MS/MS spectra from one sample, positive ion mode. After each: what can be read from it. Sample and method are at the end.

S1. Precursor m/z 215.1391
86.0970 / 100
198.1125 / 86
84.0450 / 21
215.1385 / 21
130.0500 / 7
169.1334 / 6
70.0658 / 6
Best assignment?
Likely formula C10H18N2O3 ([M+H]+, ion C10H19N2O3+). Retention time: 339 s.
Possible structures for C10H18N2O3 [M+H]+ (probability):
- 2-amino-5-oxo-5-piperidin-1-ylpentanoic acid, NC(CCC(=O)N1CCCCC1)C(=O)O (in silico) (13%)
- not listed (87%)
Peak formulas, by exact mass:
- 215.1385 precursor
- 198.1125 C10H16NO3+
- 169.1334 C9H17N2O+
- 130.0500 C5H8NO3+
- 86.0970 C5H12N+
- 84.0450 C4H6NO+
- 70.0658 C4H8N+

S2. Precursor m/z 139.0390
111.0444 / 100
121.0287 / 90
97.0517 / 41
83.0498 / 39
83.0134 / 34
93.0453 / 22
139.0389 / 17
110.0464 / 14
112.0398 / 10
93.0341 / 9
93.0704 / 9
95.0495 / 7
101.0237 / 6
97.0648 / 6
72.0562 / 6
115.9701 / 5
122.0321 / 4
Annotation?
Ion formula C7H7O3+; adduct and structure open. Retention time: 340 s.
Peak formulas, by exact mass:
- 139.0389 precursor
- 121.0287 C7H5O2+
- 111.0444 C6H7O2+
- 101.0237 C4H5O3+
- 93.0341 C6H5O+
- 83.0498 C5H7O+
- 83.0134 C4H3O2+

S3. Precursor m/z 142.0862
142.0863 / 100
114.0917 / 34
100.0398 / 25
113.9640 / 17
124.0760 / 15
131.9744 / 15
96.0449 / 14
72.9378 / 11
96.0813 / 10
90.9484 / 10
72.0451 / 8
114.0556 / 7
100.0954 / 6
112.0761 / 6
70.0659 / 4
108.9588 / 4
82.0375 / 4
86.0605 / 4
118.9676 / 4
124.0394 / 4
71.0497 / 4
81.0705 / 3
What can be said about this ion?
Ion formula C7H12NO2+; adduct and structure open. Retention time: 342 s.
Peak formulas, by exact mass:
- 142.0863 precursor
- 124.0760 C7H10NO+
- 114.0917 C6H12NO+
- 114.0556 C5H8NO2+
- 112.0761 C6H10NO+
- 100.0398 C4H6NO2+
- 96.0813 C6H10N+
- 96.0449 C5H6NO+
- 86.0605 C4H8NO+
- 81.0705 C6H9+
- 72.0451 C3H6NO+
- 71.0497 C4H7O+
- 70.0659 C4H8N+

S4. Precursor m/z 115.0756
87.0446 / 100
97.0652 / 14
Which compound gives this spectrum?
Likely formula C6H10O2 ([M+H]+, ion C6H11O2+). Retention time: 343 s.
Possible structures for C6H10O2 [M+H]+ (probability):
- Ethyl crotonate, CC=CC(=O)OCC (11%)
- 3-hexenoic acid, CCC=CCC(=O)O (7%)
- Ethyl methacrylate, C=C(C)C(=O)OCC (4%)
- not listed (78%)
Peak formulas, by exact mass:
- 97.0652 C6H9O+
- 87.0446 C4H7O2+

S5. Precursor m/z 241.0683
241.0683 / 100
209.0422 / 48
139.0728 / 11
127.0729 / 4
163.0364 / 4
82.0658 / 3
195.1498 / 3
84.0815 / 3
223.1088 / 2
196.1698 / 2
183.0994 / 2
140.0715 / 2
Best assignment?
Likely formula C9H14O6 ([M+Na]+, ion C9H14NaO6+). Retention time: 347 s.
Peak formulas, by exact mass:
- 241.0683 precursor
- 209.0422 C8H10NaO5+
- 163.0364 C7H8NaO3+
- 139.0728 C6H12NaO2+
- 127.0729 C5H12NaO2+

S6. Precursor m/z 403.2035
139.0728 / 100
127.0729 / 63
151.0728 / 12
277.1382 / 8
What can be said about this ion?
Unassigned. Retention time: 348 s.

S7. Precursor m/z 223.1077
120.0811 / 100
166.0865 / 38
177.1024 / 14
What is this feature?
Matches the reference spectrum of Glycyl-L-phenylalanine. Formula C11H14N2O3, ion [M+H]+, structure NCC(=O)NC(Cc1ccccc1)C(=O)O. Compound class: Organic acids and derivatives > Carboxylic acids and derivatives. Retention time: 349 s.
Peak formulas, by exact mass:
- 177.1024 C10H13N2O+
- 166.0865 C9H12NO2+ (piece *NC(Cc1ccccc1)C(=O)O)
- 120.0811 C8H10N+ phenylalanine immonium

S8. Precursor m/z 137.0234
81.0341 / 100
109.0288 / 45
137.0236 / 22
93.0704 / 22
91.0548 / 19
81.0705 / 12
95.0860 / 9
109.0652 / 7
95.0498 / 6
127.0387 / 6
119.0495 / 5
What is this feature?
Ion formula C7H5O3+; adduct and structure open. Retention time: 353 s.
Peak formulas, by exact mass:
- 137.0236 precursor
- 109.0288 C6H5O2+
- 81.0341 C5H5O+

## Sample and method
Organism listed for the study: Streptomyces
Acquired on: Q Exactive
Sample metadata: extract: methanol
Project: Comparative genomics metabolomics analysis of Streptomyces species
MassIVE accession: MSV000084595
